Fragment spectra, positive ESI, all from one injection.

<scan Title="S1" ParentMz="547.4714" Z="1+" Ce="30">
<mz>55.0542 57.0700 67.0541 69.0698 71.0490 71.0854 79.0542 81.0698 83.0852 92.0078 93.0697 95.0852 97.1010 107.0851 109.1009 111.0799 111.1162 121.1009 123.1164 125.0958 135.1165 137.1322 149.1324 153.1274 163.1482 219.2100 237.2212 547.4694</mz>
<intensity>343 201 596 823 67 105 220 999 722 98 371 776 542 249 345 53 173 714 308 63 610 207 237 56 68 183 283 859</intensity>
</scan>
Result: Ion formula C35H63O4+; adduct and structure open. Likely class: Glycerolipids. Confidence 0.99. tR 24.0 min.
Peaks: 55.0542 C4H7+; 57.0700 C4H9+; 67.0541 C5H7+; 69.0698 C5H9+; 71.0490 C4H7O+; 71.0854 C5H11+; 79.0542 C6H7+; 81.0698 C6H9+; 83.0852 C6H11+; 93.0697 C7H9+; 95.0852 C7H11+; 97.1010 C7H13+; 107.0851 C8H11+; 109.1009 C8H13+; 111.0799 C7H11O+; 111.1162 C8H15+; 121.1009 C9H13+; 123.1164 C9H15+; 125.0958 C8H13O+; 135.1165 C10H15+; 137.1322 C10H17+; 149.1324 C11H17+; 153.1274 C10H17O+; 163.1482 C12H19+; 219.2100 C16H27+; 237.2212 C16H29O+; 547.4694 C35H63O4+ (precursor)

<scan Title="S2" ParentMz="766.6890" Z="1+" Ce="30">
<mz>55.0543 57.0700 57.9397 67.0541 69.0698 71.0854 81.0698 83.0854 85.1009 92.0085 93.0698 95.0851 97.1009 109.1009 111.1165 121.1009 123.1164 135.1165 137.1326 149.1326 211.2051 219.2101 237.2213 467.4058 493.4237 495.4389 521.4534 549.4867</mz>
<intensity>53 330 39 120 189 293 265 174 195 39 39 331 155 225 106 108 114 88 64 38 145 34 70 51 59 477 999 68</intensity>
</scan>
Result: [M+NH4]+ of TG 44:1, C47H88O6 (rule-based lipid annotation). tR 24.1 min.
Peaks: 55.0543 C4H7+; 57.0700 C4H9+; 67.0541 C5H7+; 69.0698 C5H9+; 71.0854 C5H11+; 81.0698 C6H9+; 83.0854 C6H11+; 85.1009 C6H13+; 95.0851 C7H11+; 97.1009 C7H13+; 109.1009 C8H13+; 111.1165 C8H15+; 121.1009 C9H13+; 123.1164 C9H15+; 135.1165 C10H15+; 137.1326 C10H17+; 211.2051 C14H27O+; 237.2213 C16H29O+; 493.4237 C31H57O4+; 495.4389 C31H59O4+; 521.4534 C33H61O4+; 549.4867 C35H65O4+

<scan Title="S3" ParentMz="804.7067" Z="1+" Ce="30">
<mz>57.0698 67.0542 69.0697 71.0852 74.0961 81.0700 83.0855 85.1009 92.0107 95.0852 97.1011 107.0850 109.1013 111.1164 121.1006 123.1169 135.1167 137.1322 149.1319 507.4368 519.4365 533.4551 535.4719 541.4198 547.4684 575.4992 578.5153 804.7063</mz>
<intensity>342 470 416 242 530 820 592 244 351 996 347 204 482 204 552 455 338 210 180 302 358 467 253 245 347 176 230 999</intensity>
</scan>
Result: Ion formula C50H94NO6+; adduct and structure open. Confidence 1.00. tR 24.1 min.
Peaks: 57.0698 C4H9+; 67.0542 C5H7+; 69.0697 C5H9+; 71.0852 C5H11+; 81.0700 C6H9+; 83.0855 C6H11+; 85.1009 C6H13+; 95.0852 C7H11+; 97.1011 C7H13+; 107.0850 C8H11+; 109.1013 C8H13+; 111.1164 C8H15+; 121.1006 C9H13+; 123.1169 C9H15+; 135.1167 C10H15+; 137.1322 C10H17+; 149.1319 C11H17+; 533.4551 C34H61O4+; 535.4719 C34H63O4+; 804.7063 C50H94NO6+ (precursor)

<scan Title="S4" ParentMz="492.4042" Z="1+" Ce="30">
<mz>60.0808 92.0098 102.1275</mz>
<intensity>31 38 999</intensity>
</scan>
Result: Ion formula probably C30H54NO4+. Confidence 0.81. tR 24.1 min.

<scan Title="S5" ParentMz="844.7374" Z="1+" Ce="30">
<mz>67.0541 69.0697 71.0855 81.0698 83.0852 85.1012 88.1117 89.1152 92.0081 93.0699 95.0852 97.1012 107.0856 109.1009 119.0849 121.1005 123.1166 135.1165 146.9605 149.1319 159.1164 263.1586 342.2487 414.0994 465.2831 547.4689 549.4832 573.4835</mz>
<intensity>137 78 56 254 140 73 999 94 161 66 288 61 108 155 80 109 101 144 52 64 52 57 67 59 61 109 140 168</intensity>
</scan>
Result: Ion formula C53H98NO6+; adduct and structure open. Likely class: Glycerolipids. Confidence 0.99. tR 24.1 min.
Peaks: 67.0541 C5H7+; 69.0697 C5H9+; 71.0855 C5H11+; 81.0698 C6H9+; 83.0852 C6H11+; 85.1012 C6H13+; 93.0699 C7H9+; 95.0852 C7H11+; 97.1012 C7H13+; 107.0856 C8H11+; 109.1009 C8H13+; 119.0849 C9H11+; 121.1005 C9H13+; 123.1166 C9H15+; 135.1165 C10H15+; 149.1319 C11H17+; 159.1164 C12H15+; 547.4689 C35H63O4+

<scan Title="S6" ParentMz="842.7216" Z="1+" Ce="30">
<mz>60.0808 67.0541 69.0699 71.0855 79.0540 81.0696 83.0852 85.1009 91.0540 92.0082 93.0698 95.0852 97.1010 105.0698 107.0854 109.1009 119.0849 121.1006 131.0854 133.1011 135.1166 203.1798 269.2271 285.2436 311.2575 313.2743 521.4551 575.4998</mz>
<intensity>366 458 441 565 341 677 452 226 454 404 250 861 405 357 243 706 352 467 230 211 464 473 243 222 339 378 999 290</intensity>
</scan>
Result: Ion formula C53H96NO6+; adduct and structure open. Confidence 0.99. tR 24.1 min.
Peaks: 67.0541 C5H7+; 69.0699 C5H9+; 71.0855 C5H11+; 79.0540 C6H7+; 81.0696 C6H9+; 83.0852 C6H11+; 85.1009 C6H13+; 91.0540 C7H7+; 93.0698 C7H9+; 95.0852 C7H11+; 97.1010 C7H13+; 105.0698 C8H9+; 107.0854 C8H11+; 109.1009 C8H13+; 119.0849 C9H11+; 121.1006 C9H13+; 131.0854 C10H11+; 133.1011 C10H13+; 135.1166 C10H15+; 203.1798 C15H23+; 285.2436 C20H31N+•; 311.2575 C19H35O3+; 521.4551 C33H61O4+

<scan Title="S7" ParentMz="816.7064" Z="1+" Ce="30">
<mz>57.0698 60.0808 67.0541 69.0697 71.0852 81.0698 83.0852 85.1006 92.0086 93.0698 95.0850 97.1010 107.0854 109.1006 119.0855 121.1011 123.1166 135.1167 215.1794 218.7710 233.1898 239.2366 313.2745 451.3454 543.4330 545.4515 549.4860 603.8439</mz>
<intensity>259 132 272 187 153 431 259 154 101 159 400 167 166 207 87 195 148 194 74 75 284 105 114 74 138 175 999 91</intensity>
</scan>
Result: Ion C51H94NO6+, likely [M+NH4]+ of C51H90O6; structure open. Confidence 0.97. tR 24.1 min.
Peaks: 57.0698 C4H9+; 67.0541 C5H7+; 69.0697 C5H9+; 71.0852 C5H11+; 81.0698 C6H9+; 83.0852 C6H11+; 85.1006 C6H13+; 93.0698 C7H9+; 95.0850 C7H11+; 97.1010 C7H13+; 107.0854 C8H11+; 109.1006 C8H13+; 119.0855 C9H11+; 121.1011 C9H13+; 123.1166 C9H15+; 135.1167 C10H15+; 215.1794 C16H23+; 233.1898 C16H25O+; 239.2366 C16H31O+; 313.2745 C22H35N+•; 549.4860 C35H65O4+

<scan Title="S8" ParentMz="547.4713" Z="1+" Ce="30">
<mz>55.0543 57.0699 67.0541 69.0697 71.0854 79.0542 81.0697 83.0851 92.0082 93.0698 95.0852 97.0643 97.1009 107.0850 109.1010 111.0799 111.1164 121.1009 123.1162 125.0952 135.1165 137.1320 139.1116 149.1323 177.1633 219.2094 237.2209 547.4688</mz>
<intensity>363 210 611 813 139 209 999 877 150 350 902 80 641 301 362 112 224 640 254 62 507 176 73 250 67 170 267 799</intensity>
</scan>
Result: Ion formula C35H63O4+; adduct and structure open. Confidence 0.99. tR 24.2 min.
Peaks: 55.0543 C4H7+; 57.0699 C4H9+; 67.0541 C5H7+; 69.0697 C5H9+; 71.0854 C5H11+; 79.0542 C6H7+; 81.0697 C6H9+; 83.0851 C6H11+; 93.0698 C7H9+; 95.0852 C7H11+; 97.0643 C6H9O+; 97.1009 C7H13+; 107.0850 C8H11+; 109.1010 C8H13+; 111.0799 C7H11O+; 111.1164 C8H15+; 121.1009 C9H13+; 123.1162 C9H15+; 125.0952 C8H13O+; 135.1165 C10H15+; 137.1320 C10H17+; 139.1116 C9H15O+; 149.1323 C11H17+; 177.1633 C13H21+; 219.2094 C16H27+; 237.2209 C16H29O+; 547.4688 C35H63O4+ (precursor)

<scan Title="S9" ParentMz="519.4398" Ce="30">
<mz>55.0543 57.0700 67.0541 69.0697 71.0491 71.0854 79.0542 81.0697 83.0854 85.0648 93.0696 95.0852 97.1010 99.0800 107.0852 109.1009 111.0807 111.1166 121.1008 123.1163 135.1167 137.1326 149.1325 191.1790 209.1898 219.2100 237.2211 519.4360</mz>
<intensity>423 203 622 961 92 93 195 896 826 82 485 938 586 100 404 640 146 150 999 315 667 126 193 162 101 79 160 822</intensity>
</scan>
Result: Unknown. tR 24.2 min.

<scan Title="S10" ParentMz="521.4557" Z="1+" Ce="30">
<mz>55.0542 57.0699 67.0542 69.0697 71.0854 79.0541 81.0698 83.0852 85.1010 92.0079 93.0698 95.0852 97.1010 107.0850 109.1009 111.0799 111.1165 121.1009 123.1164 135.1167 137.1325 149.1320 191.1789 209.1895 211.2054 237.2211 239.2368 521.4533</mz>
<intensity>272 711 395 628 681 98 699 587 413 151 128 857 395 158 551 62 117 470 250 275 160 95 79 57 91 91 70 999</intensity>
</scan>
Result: Ion formula C33H61O4+; adduct and structure open. Confidence 0.99. tR 24.2 min.
Peaks: 55.0542 C4H7+; 57.0699 C4H9+; 67.0542 C5H7+; 69.0697 C5H9+; 71.0854 C5H11+; 79.0541 C6H7+; 81.0698 C6H9+; 83.0852 C6H11+; 85.1010 C6H13+; 93.0698 C7H9+; 95.0852 C7H11+; 97.1010 C7H13+; 107.0850 C8H11+; 109.1009 C8H13+; 111.0799 C7H11O+; 111.1165 C8H15+; 121.1009 C9H13+; 123.1164 C9H15+; 135.1167 C10H15+; 137.1325 C10H17+; 149.1320 C11H17+; 191.1789 C14H23+; 209.1895 C14H25O+; 211.2054 C14H27O+; 237.2211 C16H29O+; 239.2368 C16H31O+; 521.4533 C33H61O4+ (precursor)

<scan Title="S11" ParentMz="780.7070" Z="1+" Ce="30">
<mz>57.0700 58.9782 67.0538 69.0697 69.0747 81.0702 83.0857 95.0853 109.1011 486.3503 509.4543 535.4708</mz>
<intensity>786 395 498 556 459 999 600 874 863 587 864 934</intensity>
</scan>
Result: Ion C48H94NO6+, likely [M+NH4]+ of C48H90O6; structure open. Confidence 1.00. tR 24.2 min.
Peaks: 57.0700 C4H9+; 67.0538 C5H7+; 69.0697 C5H9+; 81.0702 C6H9+; 83.0857 C6H11+; 95.0853 C7H11+; 109.1011 C8H13+; 509.4543 C32H61O4+; 535.4708 C34H63O4+

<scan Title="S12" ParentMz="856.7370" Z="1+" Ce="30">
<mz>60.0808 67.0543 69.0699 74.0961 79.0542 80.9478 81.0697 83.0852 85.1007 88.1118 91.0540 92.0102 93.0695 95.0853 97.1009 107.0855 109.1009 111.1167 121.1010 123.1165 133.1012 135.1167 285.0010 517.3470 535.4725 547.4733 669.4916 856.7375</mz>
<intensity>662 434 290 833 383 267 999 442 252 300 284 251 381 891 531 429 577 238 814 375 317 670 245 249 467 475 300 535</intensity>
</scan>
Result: Ion formula C54H98NO6+; adduct and structure open. Confidence 1.00. tR 24.3 min.
Peaks: 67.0543 C5H7+; 69.0699 C5H9+; 79.0542 C6H7+; 81.0697 C6H9+; 83.0852 C6H11+; 85.1007 C6H13+; 91.0540 C7H7+; 93.0695 C7H9+; 95.0853 C7H11+; 97.1009 C7H13+; 107.0855 C8H11+; 109.1009 C8H13+; 111.1167 C8H15+; 121.1010 C9H13+; 123.1165 C9H15+; 133.1012 C10H13+; 135.1167 C10H15+; 535.4725 C34H63O4+; 856.7375 C54H98NO6+ (precursor)

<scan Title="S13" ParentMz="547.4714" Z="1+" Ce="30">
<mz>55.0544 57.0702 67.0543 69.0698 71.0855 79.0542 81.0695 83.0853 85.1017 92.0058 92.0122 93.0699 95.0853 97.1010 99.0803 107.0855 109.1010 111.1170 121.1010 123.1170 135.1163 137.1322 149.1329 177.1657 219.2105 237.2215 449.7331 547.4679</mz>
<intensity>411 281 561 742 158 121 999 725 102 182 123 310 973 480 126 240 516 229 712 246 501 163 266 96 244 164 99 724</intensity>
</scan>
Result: Ion formula C35H63O4+; adduct and structure open. Confidence 0.99. tR 24.3 min.
Peaks: 55.0544 C4H7+; 57.0702 C4H9+; 67.0543 C5H7+; 69.0698 C5H9+; 71.0855 C5H11+; 79.0542 C6H7+; 81.0695 C6H9+; 83.0853 C6H11+; 85.1017 C6H13+; 93.0699 C7H9+; 95.0853 C7H11+; 97.1010 C7H13+; 99.0803 C6H11O+; 107.0855 C8H11+; 109.1010 C8H13+; 111.1170 C8H15+; 121.1010 C9H13+; 123.1170 C9H15+; 135.1163 C10H15+; 137.1322 C10H17+; 149.1329 C11H17+; 219.2105 C16H27+; 237.2215 C16H29O+; 547.4679 C35H63O4+ (precursor)

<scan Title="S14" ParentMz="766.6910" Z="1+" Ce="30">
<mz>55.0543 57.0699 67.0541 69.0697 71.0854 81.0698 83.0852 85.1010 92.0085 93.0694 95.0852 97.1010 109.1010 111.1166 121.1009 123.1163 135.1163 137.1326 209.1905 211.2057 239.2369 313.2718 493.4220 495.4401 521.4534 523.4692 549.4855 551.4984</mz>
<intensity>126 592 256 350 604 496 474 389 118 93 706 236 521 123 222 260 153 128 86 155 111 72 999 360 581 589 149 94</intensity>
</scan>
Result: [M+NH4]+ of TG 44:1, C47H88O6 (rule-based lipid annotation). Sum composition; the individual chains are not resolved. tR 24.3 min.
Peaks: 55.0543 C4H7+; 57.0699 C4H9+; 67.0541 C5H7+; 69.0697 C5H9+; 71.0854 C5H11+; 81.0698 C6H9+; 83.0852 C6H11+; 85.1010 C6H13+; 93.0694 C7H9+; 95.0852 C7H11+; 97.1010 C7H13+; 109.1010 C8H13+; 111.1166 C8H15+; 121.1009 C9H13+; 123.1163 C9H15+; 135.1163 C10H15+; 137.1326 C10H17+; 209.1905 C14H25O+; 211.2057 C14H27O+; 239.2369 C16H31O+; 495.4401 C31H59O4+; 521.4534 C33H61O4+; 523.4692 C33H63O4+; 549.4855 C35H65O4+

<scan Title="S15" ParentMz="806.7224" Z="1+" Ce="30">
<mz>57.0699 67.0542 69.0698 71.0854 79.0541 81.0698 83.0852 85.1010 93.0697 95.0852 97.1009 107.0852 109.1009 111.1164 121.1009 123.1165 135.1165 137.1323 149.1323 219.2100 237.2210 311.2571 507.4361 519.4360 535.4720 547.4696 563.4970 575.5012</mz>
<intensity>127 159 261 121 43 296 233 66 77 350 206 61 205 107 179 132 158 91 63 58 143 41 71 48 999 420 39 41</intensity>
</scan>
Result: [M+NH4]+ of TG 47:2, C50H92O6 (rule-based lipid annotation). tR 24.3 min.
Peaks: 57.0699 C4H9+; 67.0542 C5H7+; 69.0698 C5H9+; 71.0854 C5H11+; 79.0541 C6H7+; 81.0698 C6H9+; 83.0852 C6H11+; 85.1010 C6H13+; 93.0697 C7H9+; 95.0852 C7H11+; 97.1009 C7H13+; 107.0852 C8H11+; 109.1009 C8H13+; 111.1164 C8H15+; 121.1009 C9H13+; 123.1165 C9H15+; 135.1165 C10H15+; 137.1323 C10H17+; 149.1323 C11H17+; 219.2100 C16H27+; 237.2210 C16H29O+; 311.2571 C19H35O3+; 535.4720 C34H63O4+; 547.4696 C35H63O4+; 575.5012 C37H67O4+

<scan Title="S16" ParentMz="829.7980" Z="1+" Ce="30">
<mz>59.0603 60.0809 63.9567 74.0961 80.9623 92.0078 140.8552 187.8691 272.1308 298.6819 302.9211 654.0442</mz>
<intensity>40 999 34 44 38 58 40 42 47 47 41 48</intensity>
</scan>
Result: No confident match or formula. tR 24.3 min.

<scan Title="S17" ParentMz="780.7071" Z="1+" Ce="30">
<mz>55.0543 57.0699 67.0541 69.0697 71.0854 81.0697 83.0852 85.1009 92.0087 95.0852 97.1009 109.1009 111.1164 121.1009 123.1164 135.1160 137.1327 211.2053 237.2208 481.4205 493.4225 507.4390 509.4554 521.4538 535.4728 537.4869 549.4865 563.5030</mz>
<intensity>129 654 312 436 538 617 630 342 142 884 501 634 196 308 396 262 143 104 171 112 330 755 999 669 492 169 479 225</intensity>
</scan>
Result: triacylglycerol; TG 45:1; C48H90O6; [M+NH4]+. Sum composition; the individual chains are not resolved. tR 24.3 min.
Peaks: 55.0543 C4H7+; 57.0699 C4H9+; 67.0541 C5H7+; 69.0697 C5H9+; 71.0854 C5H11+; 81.0697 C6H9+; 83.0852 C6H11+; 85.1009 C6H13+; 95.0852 C7H11+; 97.1009 C7H13+; 109.1009 C8H13+; 111.1164 C8H15+; 121.1009 C9H13+; 123.1164 C9H15+; 135.1160 C10H15+; 137.1327 C10H17+; 211.2053 C14H27O+; 237.2208 C16H29O+; 493.4225 C31H57O4+; 507.4390 C32H59O4+; 509.4554 C32H61O4+; 521.4538 C33H61O4+; 537.4869 C34H65O4+; 549.4865 C35H65O4+; 563.5030 C36H67O4+

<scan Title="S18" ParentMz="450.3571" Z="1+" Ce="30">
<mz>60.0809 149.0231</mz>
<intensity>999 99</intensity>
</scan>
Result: Ion formula probably C27H48NO4+. Confidence 0.56. tR 24.3 min.
Peaks: 60.0809 C3H10N+; 149.0231 C8H5O3+

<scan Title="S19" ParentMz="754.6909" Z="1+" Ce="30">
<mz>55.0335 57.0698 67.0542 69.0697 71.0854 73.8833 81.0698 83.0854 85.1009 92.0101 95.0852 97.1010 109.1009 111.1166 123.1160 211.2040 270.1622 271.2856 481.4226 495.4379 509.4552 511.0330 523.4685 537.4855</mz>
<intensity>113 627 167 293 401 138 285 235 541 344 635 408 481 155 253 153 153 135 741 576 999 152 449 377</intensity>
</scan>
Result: triacylglycerol; TG 43:0; C46H88O6; [M+NH4]+. Sum composition; the individual chains are not resolved. tR 24.4 min.
Peaks: 57.0698 C4H9+; 67.0542 C5H7+; 69.0697 C5H9+; 71.0854 C5H11+; 81.0698 C6H9+; 83.0854 C6H11+; 85.1009 C6H13+; 95.0852 C7H11+; 97.1010 C7H13+; 109.1009 C8H13+; 111.1166 C8H15+; 123.1160 C9H15+; 481.4226 C30H57O4+; 495.4379 C31H59O4+; 509.4552 C32H61O4+; 537.4855 C34H65O4+

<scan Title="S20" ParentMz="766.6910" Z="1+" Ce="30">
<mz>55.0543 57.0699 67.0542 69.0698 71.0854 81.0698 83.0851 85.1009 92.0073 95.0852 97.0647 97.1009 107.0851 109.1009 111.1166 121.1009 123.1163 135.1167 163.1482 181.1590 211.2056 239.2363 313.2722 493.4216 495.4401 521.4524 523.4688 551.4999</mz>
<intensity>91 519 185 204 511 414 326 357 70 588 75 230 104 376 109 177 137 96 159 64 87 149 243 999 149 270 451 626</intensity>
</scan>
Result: Level 3: TG 44:1 | C47H88O6 | [M+NH4]+. tR 24.4 min.
Peaks: 55.0543 C4H7+; 57.0699 C4H9+; 67.0542 C5H7+; 69.0698 C5H9+; 71.0854 C5H11+; 81.0698 C6H9+; 83.0851 C6H11+; 85.1009 C6H13+; 95.0852 C7H11+; 97.0647 C6H9O+; 97.1009 C7H13+; 107.0851 C8H11+; 109.1009 C8H13+; 111.1166 C8H15+; 121.1009 C9H13+; 123.1163 C9H15+; 135.1167 C10H15+; 163.1482 C12H19+; 181.1590 C12H21O+; 211.2056 C14H27O+; 239.2363 C16H31O+; 313.2722 C19H37O3+; 495.4401 C31H59O4+

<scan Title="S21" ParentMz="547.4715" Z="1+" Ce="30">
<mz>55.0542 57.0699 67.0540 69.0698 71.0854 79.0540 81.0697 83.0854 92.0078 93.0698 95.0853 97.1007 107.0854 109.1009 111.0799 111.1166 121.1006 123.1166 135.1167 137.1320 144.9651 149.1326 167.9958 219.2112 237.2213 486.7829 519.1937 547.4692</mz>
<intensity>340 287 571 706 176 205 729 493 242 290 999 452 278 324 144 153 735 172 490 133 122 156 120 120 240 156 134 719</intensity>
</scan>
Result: Ion formula C35H63O4+; adduct and structure open. Confidence 0.99. tR 24.4 min.
Peaks: 55.0542 C4H7+; 57.0699 C4H9+; 67.0540 C5H7+; 69.0698 C5H9+; 71.0854 C5H11+; 79.0540 C6H7+; 81.0697 C6H9+; 83.0854 C6H11+; 93.0698 C7H9+; 95.0853 C7H11+; 97.1007 C7H13+; 107.0854 C8H11+; 109.1009 C8H13+; 111.0799 C7H11O+; 111.1166 C8H15+; 121.1006 C9H13+; 123.1166 C9H15+; 135.1167 C10H15+; 137.1320 C10H17+; 149.1326 C11H17+; 237.2213 C16H29O+; 547.4692 C35H63O4+ (precursor)

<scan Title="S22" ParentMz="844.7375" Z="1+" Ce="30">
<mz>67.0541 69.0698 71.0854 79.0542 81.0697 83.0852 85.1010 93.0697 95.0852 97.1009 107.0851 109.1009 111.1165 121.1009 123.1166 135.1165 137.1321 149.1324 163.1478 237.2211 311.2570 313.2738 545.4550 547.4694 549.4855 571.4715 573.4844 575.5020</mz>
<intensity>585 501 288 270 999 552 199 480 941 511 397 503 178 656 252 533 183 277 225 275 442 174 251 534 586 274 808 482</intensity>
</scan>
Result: Lipid: TG 50:4 (C53H94O6, [M+NH4]+). Only the total of carbons and double bonds is known. tR 24.4 min.
Peaks: 67.0541 C5H7+; 69.0698 C5H9+; 71.0854 C5H11+; 79.0542 C6H7+; 81.0697 C6H9+; 83.0852 C6H11+; 85.1010 C6H13+; 93.0697 C7H9+; 95.0852 C7H11+; 97.1009 C7H13+; 107.0851 C8H11+; 109.1009 C8H13+; 111.1165 C8H15+; 121.1009 C9H13+; 123.1166 C9H15+; 135.1165 C10H15+; 137.1321 C10H17+; 149.1324 C11H17+; 163.1478 C12H19+; 237.2211 C16H29O+; 311.2570 C19H35O3+; 313.2738 C19H37O3+; 545.4550 C35H61O4+; 547.4694 C35H63O4+; 549.4855 C35H65O4+; 571.4715 C37H63O4+; 573.4844 C37H65O4+; 575.5020 C37H67O4+

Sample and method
Organism or sample type: Mus musculus
Mass spectrometer: Thermo Q Exactive Orbitrap
Run details: treatment: iso-FA 16:0[D7] tracer; cobalamin: 500 nM; genotype: Bckdha knockout; strain: 3T3-L1; dose: 100 uM; time: 96 h; material: differentiated adipocytes (cultured cells)
Data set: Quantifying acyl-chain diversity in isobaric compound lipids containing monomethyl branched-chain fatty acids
